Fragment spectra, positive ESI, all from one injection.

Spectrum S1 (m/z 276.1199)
130.0503 (999, C5H8NO3+), 147.0769 (776, C5H11N2O3+), 184.9493 (358), 84.0452 (197, C4H6NO+), 183.9530 (146), 101.0717 (104, C4H9N2O+), 182.9513 (71), 276.1203 (70, precursor), 102.0556 (48, C4H8NO2+), 213.0877 (44, C9H13N2O4+ loss of CH5NO2), 247.9842 (43), 164.9852 (36), 241.0223 (35), 239.0224 (34), 196.0605 (31), 259.0930 (27), 241.0823 (26), 129.0665 (25), 240.0241 (23), 177.9924 (20), 242.0672 (20), 168.0663 (20), 208.9958 (18), 147.1136 (17), 229.9910 (17), 202.9611 (16), 130.0854 (13), 130.0119 (12)
-> Composition C10H18N3O6+; not identified further. Likely class: Carboxylic acids and derivatives. Confidence 1.00. RT = 23 s

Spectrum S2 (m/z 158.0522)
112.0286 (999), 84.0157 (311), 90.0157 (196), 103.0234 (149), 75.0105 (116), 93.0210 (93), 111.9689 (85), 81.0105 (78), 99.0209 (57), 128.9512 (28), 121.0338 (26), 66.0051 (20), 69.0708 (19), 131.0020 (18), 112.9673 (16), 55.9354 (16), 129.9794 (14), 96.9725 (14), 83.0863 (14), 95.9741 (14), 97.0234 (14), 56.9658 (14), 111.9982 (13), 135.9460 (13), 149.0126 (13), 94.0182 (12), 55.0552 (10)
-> Unknown. RT = 39 s

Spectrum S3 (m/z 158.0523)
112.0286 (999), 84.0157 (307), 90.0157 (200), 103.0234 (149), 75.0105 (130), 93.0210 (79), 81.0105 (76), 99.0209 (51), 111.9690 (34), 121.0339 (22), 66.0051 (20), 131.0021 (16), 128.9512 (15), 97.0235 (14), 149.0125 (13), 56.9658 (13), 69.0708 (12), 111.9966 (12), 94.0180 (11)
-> Not annotated. RT = 23 s

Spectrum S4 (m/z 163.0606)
85.0292 (999, C4H5O2+ loss of C2H6O3), 89.0605 (656, C4H9O2+ loss of C2H2O3), 57.0709 (424, C4H9+), 145.0080 (355), 69.0344 (309, C4H5O+ loss of C2H6O4), 97.0291 (214, C5H5O2+ loss of CH6O3), 55.0552 (214, C4H7+), 127.0396 (198, C6H7O3+ loss of 2 H2O), 61.0294 (180, C2H5O2+), 101.0968 (180), 81.0343 (177, C5H5O+ loss of CH6O4), 107.0709 (170, C4H11O3+ loss of C2O2), 57.0345 (167, C3H5O+), 121.0654 (160), 100.0400 (151), 73.0657 (139, C4H9O+ loss of C2H2O4), 151.9771 (137), 73.0293 (133, C3H5O2+ loss of C3H6O3), 99.0447 (121, C5H7O2+ loss of CH2O2 + H2O), 151.0186 (121), 118.0504 (120), 109.0290 (110, C6H5O2+ loss of 3 H2O), 133.0080 (102), 97.0083 (101), 83.0863 (98), 87.0448 (97, C4H7O2+ loss of C2H4O3), 145.0652 (87), 132.9587 (86)
-> Composition C6H11O5+; not identified further. Confidence 1.00. RT = 15 s

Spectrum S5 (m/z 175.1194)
175.1199 (999, precursor), 74.0246 (450, C2H4NO2+), 70.0661 (422, C4H8N+), 116.0712 (405, C5H10NO2+ loss of CH5N3), 60.0566 (394), 84.0452 (220, C4H6NO+ loss of C2H9N3O), 148.0609 (191), 158.0930 (179, C6H12N3O2+ loss of NH3), 112.0400 (176), 130.0980 (138, C5H12N3O+ loss of CH3NO), 86.0609 (113, C4H8NO+ loss of C2H7N3O), 102.0557 (91, C4H8NO2+ loss of C2H7N3), 158.0455 (85), 130.0505 (76), 159.0770 (59), 75.0450 (55, C3H7O2+), 69.0344 (54, C4H5O+), 101.0605 (54), 112.0875 (49, C5H10N3+ loss of CH5NO2), 112.0762 (42), 111.0447 (42), 157.1105 (37), 83.0498 (32), 72.0818 (23, C4H10N+), 113.0717 (22, C5H9N2O+ loss of CH6N2O), 68.0504 (22, C4H6N+), 57.0345 (19, C3H5O+), 115.0871 (18, C5H11N2O+ loss of CH4N2O)
-> C6H15N4O2+; most likely C6H14N4O2 as [M+H]+. No structure assigned. Confidence 0.94. RT = 35 s.
Structure candidates for C6H14N4O2 [M+H]+, most likely first: Arginine, NC(N)=NCCCC(N)C(=O)O (0.49); something else (0.51)

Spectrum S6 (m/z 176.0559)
74.0245 (999, C2H4NO2+), 84.0452 (502, C4H6NO+ loss of C2H4O4), 176.0561 (433, precursor), 148.0608 (374, C5H10NO4+ loss of CO), 112.0399 (341, C5H6NO2+ loss of CH2O2 + H2O), 70.0660 (285, C4H8N+), 159.0768 (268), 149.0127 (253), 128.9512 (234), 86.0608 (233, C4H8NO+ loss of C2H2O4), 116.0711 (225), 131.0020 (214), 102.0556 (194, C4H8NO2+ loss of C2H2O3), 158.0453 (183, C6H8NO4+ loss of H2O), 60.0566 (179), 69.0345 (148, C4H5O+), 130.0502 (135, C5H8NO3+ loss of CH2O2), 113.0715 (132), 75.0449 (118, C3H7O2+), 135.9457 (95), 130.0981 (70), 158.0928 (63), 146.9619 (61), 157.9520 (61), 114.9721 (57), 68.0506 (56, C4H6N+), 115.0870 (52), 116.9726 (47)
-> Composition C6H10NO5+; not identified further. Likely class: Carboxylic acids and derivatives. Confidence 0.99. RT = 40 s

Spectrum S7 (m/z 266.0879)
144.0296 (999, C5H6NO4+), 148.0398 (580, C8H6NO2+), 212.0561 (526, C9H10NO5+ loss of 3 H2O), 147.0656 (453, C6H11O4+), 266.0891 (444, precursor), 248.0773 (394, C9H14NO7+ loss of H2O), 220.0822 (375, C8H14NO6+ loss of CH2O2), 230.0668 (364, C9H12NO6+ loss of 2 H2O), 202.0717 (348, C8H12NO5+ loss of CH2O2 + H2O), 166.0504 (325, C8H8NO3+), 158.0452 (283, C6H8NO4+), 184.0611 (260, C8H10NO4+ loss of CH6O4), 194.0454 (251, C9H8NO4+ loss of H8O4), 98.0243 (247, C4H4NO2+), 172.0611 (198, C7H10NO4+ loss of C2H6O4), 151.0395 (182, C8H7O3+), 182.0454 (173, C8H8NO4+ loss of CH8O4), 74.0245 (162, C2H4NO2+), 111.0446 (156, C6H7O2+), 129.0551 (141, C6H9O3+), 138.0554 (140, C7H8NO2+), 112.0399 (128, C5H6NO2+), 142.0507 (97, C6H8NO3+), 85.0292 (97, C4H5O2+), 174.0397 (95, C6H8NO5+ loss of C3H8O3), 154.0503 (88, C7H8NO3+), 97.0291 (88, C5H5O2+), 122.0605 (85, C7H8NO+)
-> C9H16NO8+; most likely C9H15NO8 as [M+H]+. No structure assigned. Confidence 0.93. RT = 24 s

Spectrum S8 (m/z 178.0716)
132.0660 (999, C5H10NO3+ loss of CH2O2), 114.0556 (780, C5H8NO2+ loss of CH2O2 + H2O), 159.9464 (698), 178.0716 (384, precursor), 96.0451 (310, C5H6NO+ loss of CH6O4), 142.0504 (275, C6H8NO3+ loss of 2 H2O), 160.0610 (270, C6H10NO4+ loss of H2O), 132.9593 (233), 114.9488 (229), 159.9826 (212), 74.0246 (172, C2H4NO2+), 141.9357 (151), 129.9723 (144), 102.9488 (140), 113.9644 (140), 86.0608 (111, C4H8NO+ loss of C2H4O4), 141.9721 (86), 59.0502 (79, C3H7O+), 141.9591 (74), 96.9383 (66), 112.0287 (64), 147.9827 (62), 97.0291 (60, C5H5O2+ loss of CH7NO3), 85.9461 (37), 159.9694 (36), 160.9458 (36), 84.9384 (35), 83.9305 (34)
-> C6H12NO5+; most likely C6H11NO5 as [M+H]+. No structure assigned. Likely class: Carboxylic acids and derivatives. Confidence 0.97. RT = 22 s

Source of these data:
Organism: Mus musculus
Acquired on: Q-Exactive
Study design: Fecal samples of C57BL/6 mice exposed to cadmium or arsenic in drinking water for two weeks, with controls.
Strain: C57BL/6
Medium: drinking water
Method: nanoLC Q-Exactive positive DDA
Time: 2 weeks exposure
Material: feces
Title: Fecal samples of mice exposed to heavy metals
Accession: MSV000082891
